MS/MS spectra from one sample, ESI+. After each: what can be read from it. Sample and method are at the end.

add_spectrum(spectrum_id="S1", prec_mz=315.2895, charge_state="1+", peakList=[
    (77.040, 7),
    (81.069, 8),
    (91.054, 10, "C7H7+"),
    (93.070, 50, "C7H9+"),
    (95.086, 32, "C7H11+"),
    (97.065, 33, "C6H9O+"),
    (97.102, 31, "C7H13+"),
    (107.086, 75, "C8H11+"),
    (108.089, 12),
    (109.103, 44),
    (111.079, 24),
    (111.117, 40, "C8H15+"),
    (115.081, 8),
    (121.101, 82, "C9H13+"),
    (122.105, 9),
    (123.117, 15, "C9H15+"),
    (125.095, 23, "C8H13O+"),
    (129.091, 12, "C7H13O2+"),
    (135.117, 100, "C10H15+"),
    (136.120, 14),
    (139.113, 12),
    (149.133, 52, "C11H17+"),
    (161.130, 9),
    (163.150, 22),
    (165.163, 14, "C12H21+"),
    (168.154, 8),
    (177.166, 21),
    (179.176, 10),
    (181.159, 15),
    (191.179, 23),
    (205.198, 10),
    (209.189, 9),
    (247.243, 71, "C18H31+ loss of CH8O3"),
    (248.248, 14),
    (249.247, 8),
    (265.255, 24)
])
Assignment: Ion C19H39O3+, likely [M+H]+ of C19H38O3; structure open. Class: Fatty Acyls. (p = 0.98). RT = 479 s

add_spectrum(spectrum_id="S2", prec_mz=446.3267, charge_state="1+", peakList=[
    (103.056, 5),
    (120.081, 100, "C8H10N+"),
    (121.085, 16),
    (149.061, 6),
    (166.086, 58, "C9H12NO2+"),
    (167.093, 4)
])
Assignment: Ion formula C27H44NO4+; adduct and structure open. Class: Carboxylic acids and derivatives. (p = 0.98). RT = 412 s

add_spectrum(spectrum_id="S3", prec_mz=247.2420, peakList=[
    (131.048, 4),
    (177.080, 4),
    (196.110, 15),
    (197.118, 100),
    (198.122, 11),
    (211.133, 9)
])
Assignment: No confident match or formula. RT = 429 s

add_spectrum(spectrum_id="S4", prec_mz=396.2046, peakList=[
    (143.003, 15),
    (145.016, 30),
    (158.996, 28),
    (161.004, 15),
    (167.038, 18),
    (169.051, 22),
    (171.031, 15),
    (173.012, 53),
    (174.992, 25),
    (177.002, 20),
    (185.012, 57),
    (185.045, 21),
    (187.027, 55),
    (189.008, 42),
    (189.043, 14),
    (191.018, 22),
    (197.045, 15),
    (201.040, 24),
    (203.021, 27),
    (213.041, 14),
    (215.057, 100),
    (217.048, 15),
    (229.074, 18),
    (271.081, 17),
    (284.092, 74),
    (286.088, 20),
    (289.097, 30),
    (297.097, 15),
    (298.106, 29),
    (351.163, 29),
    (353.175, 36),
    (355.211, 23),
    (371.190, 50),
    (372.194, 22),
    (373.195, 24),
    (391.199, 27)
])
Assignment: Not annotated. RT = 437 s

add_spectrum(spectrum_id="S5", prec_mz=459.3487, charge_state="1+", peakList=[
    (107.090, 22),
    (109.103, 23),
    (119.086, 32, "C9H11+"),
    (121.098, 23),
    (123.117, 24, "C9H15+"),
    (131.084, 24),
    (133.100, 47),
    (145.102, 28),
    (147.117, 28, "C11H15+"),
    (149.095, 36),
    (149.133, 29, "C11H17+"),
    (151.076, 25, "C9H11O2+"),
    (157.101, 27, "C12H13+"),
    (159.116, 32, "C12H15+"),
    (161.132, 36, "C12H17+"),
    (162.137, 17),
    (163.148, 22, "C12H19+"),
    (173.129, 30),
    (175.147, 52),
    (177.163, 100, "C13H21+"),
    (178.168, 21),
    (187.147, 73, "C14H19+"),
    (189.164, 30, "C14H21+"),
    (191.105, 17),
    (201.164, 97, "C15H21+"),
    (202.167, 32),
    (203.185, 22),
    (204.182, 20),
    (205.161, 18),
    (213.165, 17),
    (215.179, 36, "C16H23+"),
    (221.153, 28, "C14H21O2+"),
    (233.152, 31),
    (247.168, 40, "C16H23O2+"),
    (265.183, 17),
    (441.335, 30, "C29H45O3+ loss of H2O")
])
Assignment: Ion C29H47O4+, likely [M+H]+ of C29H46O4; structure open. Class: Prenol lipids. (p = 0.94). RT = 410 s

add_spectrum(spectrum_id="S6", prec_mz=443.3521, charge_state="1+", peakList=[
    (105.072, 23),
    (109.101, 30, "C8H13+"),
    (119.086, 37, "C9H11+"),
    (121.102, 33, "C9H13+"),
    (123.118, 17),
    (133.101, 28, "C10H13+"),
    (135.118, 19),
    (145.100, 21, "C11H13+"),
    (147.115, 33),
    (149.133, 51, "C11H17+"),
    (159.118, 66),
    (161.133, 69, "C12H17+"),
    (171.117, 22),
    (173.132, 69, "C13H17+"),
    (175.149, 100, "C13H19+"),
    (177.163, 46, "C13H21+"),
    (185.132, 22),
    (187.148, 32, "C14H19+"),
    (188.149, 21),
    (189.164, 68, "C14H21+"),
    (193.158, 41, "C13H21O+"),
    (199.148, 42, "C15H19+"),
    (201.163, 94, "C15H21+"),
    (202.167, 21),
    (203.178, 36, "C15H23+"),
    (215.179, 43, "C16H23+"),
    (217.160, 24, "C15H21O+"),
    (219.175, 54, "C15H23O+"),
    (227.180, 21, "C17H23+"),
    (233.188, 33),
    (367.295, 30),
    (391.335, 27),
    (409.347, 30),
    (425.340, 38, "C29H45O2+ loss of H2O"),
    (427.352, 22),
    (443.350, 28, "precursor")
])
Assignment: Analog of Soyaspongenol C (CC1(C)C=CC2(C)CCC3(C)C(=CCC4C5(C)CCC(O)C(C)(CO)C5CCC43C)C2C1); mass difference +1.9793, +O -CH2. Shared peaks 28, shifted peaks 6. Likely C29H46O3, observed as [M+H]+. The link is tentative. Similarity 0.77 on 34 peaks. RT = 401 s

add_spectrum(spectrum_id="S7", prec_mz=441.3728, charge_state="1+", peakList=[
    (95.085, 64, "C7H11+"),
    (107.086, 45, "C8H11+"),
    (109.100, 31, "C8H13+"),
    (119.087, 27),
    (121.102, 54),
    (123.116, 29),
    (133.102, 48),
    (135.116, 41),
    (137.133, 43, "C10H17+"),
    (139.112, 21, "C9H15O+"),
    (147.118, 50, "C11H15+"),
    (149.135, 33),
    (157.104, 28),
    (159.117, 67, "C12H15+"),
    (161.132, 46, "C12H17+"),
    (163.148, 82, "C12H19+"),
    (173.132, 36, "C13H17+"),
    (175.147, 61),
    (177.163, 47, "C13H21+"),
    (187.148, 83, "C14H19+"),
    (189.162, 62),
    (191.179, 38, "C14H23+"),
    (201.163, 74, "C15H21+"),
    (203.178, 79, "C15H23+"),
    (213.167, 24),
    (215.180, 35, "C16H23+"),
    (219.173, 23),
    (227.180, 32, "C17H23+"),
    (229.194, 100, "C17H25+"),
    (230.200, 36),
    (233.190, 23, "C16H25O+"),
    (245.192, 32),
    (247.204, 21),
    (386.312, 26),
    (423.364, 30, "C30H47O+ loss of H2O"),
    (441.374, 24, "precursor")
])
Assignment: Ion formula C30H49O2+; adduct and structure open. Class: Prenol lipids. (p = 1.00). RT = 431 s

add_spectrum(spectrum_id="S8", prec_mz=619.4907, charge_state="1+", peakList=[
    (321.239, 100, "C18H34NaO3+"),
    (322.242, 21),
    (477.991, 5),
    (540.007, 13),
    (558.018, 4)
])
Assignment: Ion formula C36H68NaO6+; adduct and structure open. (p = 0.90). RT = 405 s

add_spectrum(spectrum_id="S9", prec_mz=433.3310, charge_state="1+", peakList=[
    (113.060, 4, "C6H9O2+"),
    (145.103, 6),
    (147.118, 15),
    (159.113, 5),
    (161.131, 12),
    (173.132, 10, "C13H17+"),
    (179.036, 18),
    (227.183, 4),
    (255.211, 100, "C19H27+"),
    (256.214, 15),
    (273.221, 89, "C19H29O+"),
    (274.224, 15),
    (326.267, 4),
    (358.240, 5),
    (415.320, 16, "C27H43O3+ loss of H2O"),
    (433.326, 8, "precursor")
])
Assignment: Ion C27H45O4+, likely [M+H]+ of C27H44O4; structure open. (p = 0.96). RT = 419 s

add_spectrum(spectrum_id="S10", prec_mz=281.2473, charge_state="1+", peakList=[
    (79.054, 18, "C6H7+"),
    (81.071, 26),
    (91.055, 51, "C7H7+"),
    (93.070, 39, "C7H9+"),
    (95.087, 89),
    (97.065, 21, "C6H9O+"),
    (97.103, 23),
    (105.070, 100, "C8H9+"),
    (106.073, 9),
    (107.086, 62, "C8H11+"),
    (108.088, 9),
    (109.101, 69, "C8H13+"),
    (110.102, 12),
    (111.081, 10, "C7H11O+"),
    (111.117, 8, "C8H15+"),
    (119.087, 83),
    (120.089, 9),
    (121.102, 39, "C9H13+"),
    (123.080, 22, "C8H11O+"),
    (123.116, 35, "C9H15+"),
    (125.096, 10, "C8H13O+"),
    (133.101, 80, "C10H13+"),
    (135.116, 23),
    (137.095, 25),
    (137.132, 25, "C10H17+"),
    (147.117, 68, "C11H15+"),
    (148.119, 8),
    (149.132, 22, "C11H17+"),
    (161.132, 47),
    (163.147, 9, "C12H19+"),
    (165.128, 10, "C11H17O+"),
    (175.149, 42),
    (177.161, 9),
    (189.163, 25),
    (245.222, 15),
    (263.237, 12, "C18H31O+ loss of H2O")
])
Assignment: Ion formula C18H33O2+; adduct and structure open. Class: Fatty Acyls. (p = 1.00). RT = 404 s

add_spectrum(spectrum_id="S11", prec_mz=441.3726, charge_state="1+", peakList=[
    (95.086, 57, "C7H11+"),
    (107.086, 54, "C8H11+"),
    (109.102, 51, "C8H13+"),
    (111.081, 21, "C7H11O+"),
    (119.086, 42, "C9H11+"),
    (121.101, 70, "C9H13+"),
    (123.117, 27, "C9H15+"),
    (133.101, 57, "C10H13+"),
    (135.117, 59, "C10H15+"),
    (145.101, 26, "C11H13+"),
    (147.117, 61, "C11H15+"),
    (149.133, 53, "C11H17+"),
    (159.116, 55, "C12H15+"),
    (161.132, 78, "C12H17+"),
    (163.148, 96, "C12H19+"),
    (173.132, 39, "C13H17+"),
    (175.148, 75, "C13H19+"),
    (177.164, 46, "C13H21+"),
    (187.148, 36, "C14H19+"),
    (189.164, 68, "C14H21+"),
    (191.179, 25, "C14H23+"),
    (201.163, 67, "C15H21+"),
    (203.179, 100, "C15H23+"),
    (213.163, 19, "C16H21+"),
    (215.179, 69, "C16H23+"),
    (217.194, 31, "C16H25+"),
    (219.175, 24, "C15H23O+"),
    (221.190, 24, "C15H25O+"),
    (227.178, 20, "C17H23+"),
    (229.194, 99, "C17H25+"),
    (230.199, 20),
    (233.190, 23, "C16H25O+"),
    (247.205, 30, "C17H27O+"),
    (257.226, 25, "C19H29+"),
    (269.226, 22, "C20H29+"),
    (423.362, 47, "C30H47O+ loss of H2O")
])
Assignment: Soyaspongenol C, C30H48O2, [M+H]+, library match (level 2). SMILES CC1(C)C=CC2(C)CCC3(C)C(=CCC4C5(C)CCC(O)C(C)(CO)C5CCC43C)C2C1. Class: Prenol lipids. RT = 440 s

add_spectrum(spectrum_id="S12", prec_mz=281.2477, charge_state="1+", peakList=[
    (81.073, 24),
    (91.055, 73),
    (93.071, 38),
    (95.086, 100, "C7H11+"),
    (97.067, 13),
    (97.101, 18, "C7H13+"),
    (105.070, 70, "C8H9+"),
    (107.085, 52, "C8H11+"),
    (108.092, 9),
    (109.065, 12, "C7H9O+"),
    (109.101, 79, "C8H13+"),
    (111.079, 15),
    (111.116, 20, "C8H15+"),
    (112.087, 10),
    (119.085, 74, "C9H11+"),
    (120.086, 18),
    (121.102, 67, "C9H13+"),
    (123.080, 10, "C8H11O+"),
    (123.115, 34),
    (131.085, 9, "C10H11+"),
    (133.102, 89, "C10H13+"),
    (135.119, 47),
    (137.134, 19),
    (147.117, 83, "C11H15+"),
    (149.132, 21, "C11H17+"),
    (151.113, 13),
    (153.127, 11, "C10H17O+"),
    (161.133, 27),
    (163.150, 26),
    (165.128, 16, "C11H17O+"),
    (175.149, 15),
    (176.152, 12),
    (179.144, 20),
    (179.180, 10, "C13H23+"),
    (189.162, 49),
    (245.226, 59, "C18H29+ loss of 2 H2O")
])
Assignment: Ion formula C18H33O2+; adduct and structure open. Class: Fatty Acyls. (p = 1.00). RT = 476 s

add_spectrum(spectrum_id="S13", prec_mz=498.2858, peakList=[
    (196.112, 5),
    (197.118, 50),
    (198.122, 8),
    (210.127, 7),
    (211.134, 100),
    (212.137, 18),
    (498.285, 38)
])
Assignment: No annotation. RT = 423 s

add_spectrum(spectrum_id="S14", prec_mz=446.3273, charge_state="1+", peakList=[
    (95.085, 9, "C7H11+"),
    (119.086, 19, "C9H11+"),
    (121.099, 10),
    (123.117, 11, "C9H15+"),
    (135.118, 9, "C10H15+"),
    (137.062, 10),
    (139.040, 10),
    (147.045, 8),
    (147.117, 15, "C11H15+"),
    (149.059, 16, "C9H9O2+"),
    (152.073, 8),
    (161.058, 26),
    (161.134, 16),
    (163.075, 10, "C10H11O2+"),
    (164.074, 9),
    (171.121, 9),
    (173.056, 28),
    (174.060, 12),
    (175.073, 11),
    (175.146, 11),
    (177.164, 24, "C13H21+"),
    (181.049, 14, "C9H9O4+"),
    (187.076, 8, "C12H11O2+"),
    (187.152, 13),
    (189.127, 13, "C13H17O+"),
    (189.163, 14, "C14H21+"),
    (193.049, 37, "C10H9O4+"),
    (201.159, 8),
    (202.164, 11),
    (203.179, 10, "C15H23+"),
    (219.174, 9, "C15H23O+"),
    (249.187, 19),
    (250.189, 20),
    (400.319, 100, "C26H42NO2+ loss of CH2O2"),
    (401.319, 32),
    (446.325, 66, "precursor")
])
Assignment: Ion formula C27H44NO4+; adduct and structure open. (p = 0.97). RT = 395 s.
Structure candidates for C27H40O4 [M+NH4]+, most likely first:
CC(=O)OC1CC2C3(C)CCCC(C)(C)C3CCC2(C)C2CC=C(C=O)C(C=O)C12C 0.11
Salmahyrtisol A, CC(=O)OC1c2occc2C(O)CC2C1(C)CC1C3(C)CCCC(C)(C)C3CCC21C 0.04
CC(C1CC=C(CO)C(=O)O1)C1CCC2C3CC=C4CC(O)CCC4(C)C3CCC12C 0.04
none of these 0.81

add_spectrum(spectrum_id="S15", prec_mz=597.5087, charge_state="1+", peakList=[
    (95.085, 11, "C7H11+"),
    (97.102, 19),
    (107.087, 11),
    (109.101, 14, "C8H13+"),
    (111.117, 21, "C8H15+"),
    (119.086, 7, "C9H11+"),
    (121.101, 12, "C9H13+"),
    (123.117, 13, "C9H15+"),
    (125.133, 12, "C9H17+"),
    (133.102, 13, "C10H13+"),
    (135.116, 11, "C10H15+"),
    (137.097, 10, "C9H13O+"),
    (139.112, 8, "C9H15O+"),
    (147.118, 26, "C11H15+"),
    (149.131, 13, "C11H17+"),
    (151.112, 14, "C10H15O+"),
    (153.127, 10, "C10H17O+"),
    (161.132, 26, "C12H17+"),
    (163.148, 16, "C12H19+"),
    (165.127, 20, "C11H17O+"),
    (165.164, 11, "C12H21+"),
    (167.142, 9),
    (175.148, 28, "C13H19+"),
    (179.143, 24, "C12H19O+"),
    (179.178, 10, "C13H23+"),
    (181.159, 12, "C12H21O+"),
    (189.163, 19, "C14H21+"),
    (193.160, 21, "C13H21O+"),
    (203.179, 8, "C15H23+"),
    (207.175, 9, "C14H23O+"),
    (221.225, 13, "C16H29+"),
    (245.226, 85, "C18H29+"),
    (246.230, 16),
    (263.236, 100, "C18H31O+"),
    (264.238, 18),
    (281.247, 28, "C18H33O2+")
])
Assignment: Ion formula C36H69O6+; adduct and structure open. Class: Fatty Acyls. (p = 0.99). RT = 403 s

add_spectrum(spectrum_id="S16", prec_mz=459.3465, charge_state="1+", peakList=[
    (95.087, 11),
    (107.085, 16, "C8H11+"),
    (109.101, 13, "C8H13+"),
    (119.086, 27, "C9H11+"),
    (121.101, 10, "C9H13+"),
    (133.102, 12, "C10H13+"),
    (135.117, 18, "C10H15+"),
    (145.100, 23, "C11H13+"),
    (147.117, 18, "C11H15+"),
    (149.134, 19),
    (159.118, 31, "C12H15+"),
    (161.132, 22, "C12H17+"),
    (163.147, 16),
    (171.117, 10, "C13H15+"),
    (173.131, 34),
    (175.147, 32),
    (177.163, 77, "C13H21+"),
    (185.131, 11),
    (187.149, 100, "C14H19+"),
    (188.151, 11),
    (189.164, 35, "C14H21+"),
    (190.169, 9),
    (191.179, 9, "C14H23+"),
    (199.148, 12, "C15H19+"),
    (201.164, 68, "C15H21+"),
    (202.170, 14),
    (203.180, 33, "C15H23+"),
    (205.158, 22, "C14H21O+"),
    (215.178, 11),
    (219.138, 11, "C14H19O2+"),
    (221.153, 9, "C14H21O2+"),
    (231.137, 10, "C15H19O2+"),
    (233.154, 73, "C15H21O2+"),
    (234.160, 9),
    (247.168, 53, "C16H23O2+"),
    (423.327, 13, "C29H43O2+ loss of 2 H2O")
])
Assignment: Ion C29H47O4+, likely [M+H]+ of C29H46O4; structure open. Class: Prenol lipids. (p = 0.98). RT = 400 s

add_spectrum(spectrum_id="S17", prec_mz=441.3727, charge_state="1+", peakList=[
    (95.086, 49, "C7H11+"),
    (105.070, 21, "C8H9+"),
    (107.086, 48, "C8H11+"),
    (109.102, 41, "C8H13+"),
    (111.081, 22, "C7H11O+"),
    (119.086, 39, "C9H11+"),
    (121.101, 56, "C9H13+"),
    (123.117, 30, "C9H15+"),
    (131.086, 21, "C10H11+"),
    (133.101, 56, "C10H13+"),
    (135.117, 65, "C10H15+"),
    (145.102, 28, "C11H13+"),
    (147.117, 55, "C11H15+"),
    (149.132, 53, "C11H17+"),
    (159.117, 42, "C12H15+"),
    (161.132, 79, "C12H17+"),
    (163.148, 93, "C12H19+"),
    (173.133, 41, "C13H17+"),
    (175.148, 72, "C13H19+"),
    (177.164, 45, "C13H21+"),
    (187.148, 34, "C14H19+"),
    (189.163, 59, "C14H21+"),
    (191.179, 25, "C14H23+"),
    (201.164, 56, "C15H21+"),
    (203.180, 100, "C15H23+"),
    (215.179, 72, "C16H23+"),
    (217.194, 29, "C16H25+"),
    (219.175, 26, "C15H23O+"),
    (221.190, 27, "C15H25O+"),
    (229.195, 97, "C17H25+"),
    (233.190, 20, "C16H25O+"),
    (247.206, 32, "C17H27O+"),
    (257.226, 23, "C19H29+"),
    (269.226, 26, "C20H29+"),
    (423.363, 44, "C30H47O+ loss of H2O"),
    (441.372, 18, "precursor")
])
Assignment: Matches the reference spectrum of Soyaspongenol C. Formula C30H48O2, ion [M+H]+, structure CC1(C)C=CC2(C)CCC3(C)C(=CCC4C5(C)CCC(O)C(C)(CO)C5CCC43C)C2C1. Class: Prenol lipids. RT = 438 s

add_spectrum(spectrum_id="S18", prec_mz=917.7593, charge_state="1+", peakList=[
    (111.080, 5, "C7H11O+"),
    (135.117, 8, "C10H15+"),
    (149.133, 6, "C11H17+"),
    (161.131, 6),
    (163.148, 13, "C12H19+"),
    (175.149, 7, "C13H19+"),
    (189.163, 19, "C14H21+"),
    (191.179, 5, "C14H23+"),
    (193.160, 7, "C13H21O+"),
    (195.172, 10),
    (201.163, 7, "C15H21+"),
    (203.179, 23, "C15H23+"),
    (204.183, 5),
    (207.175, 17, "C14H23O+"),
    (215.179, 16, "C16H23+"),
    (217.196, 21, "C16H25+"),
    (219.176, 9, "C15H23O+"),
    (221.189, 17, "C15H25O+"),
    (229.195, 5, "C17H25+"),
    (233.186, 8),
    (247.206, 16, "C17H27O+"),
    (257.228, 7),
    (269.226, 7, "C20H29+"),
    (275.236, 5, "C19H31O+"),
    (383.329, 8, "C27H43O+"),
    (405.352, 15, "C30H45+"),
    (411.370, 6),
    (423.363, 68, "C30H47O+"),
    (424.365, 21),
    (425.368, 5),
    (441.373, 100, "C30H49O2+"),
    (442.376, 39),
    (457.324, 6),
    (458.328, 5)
])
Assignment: Ion formula C60H101O6+; adduct and structure open. Class: Prenol lipids. (p = 0.97). RT = 440 s

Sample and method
Organism or sample type: Mus musculus
Acquired on: impact
Material: caecum tissue
Extract: methanol-water (1:1)
Method: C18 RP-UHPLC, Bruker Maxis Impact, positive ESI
Health: healthy
Data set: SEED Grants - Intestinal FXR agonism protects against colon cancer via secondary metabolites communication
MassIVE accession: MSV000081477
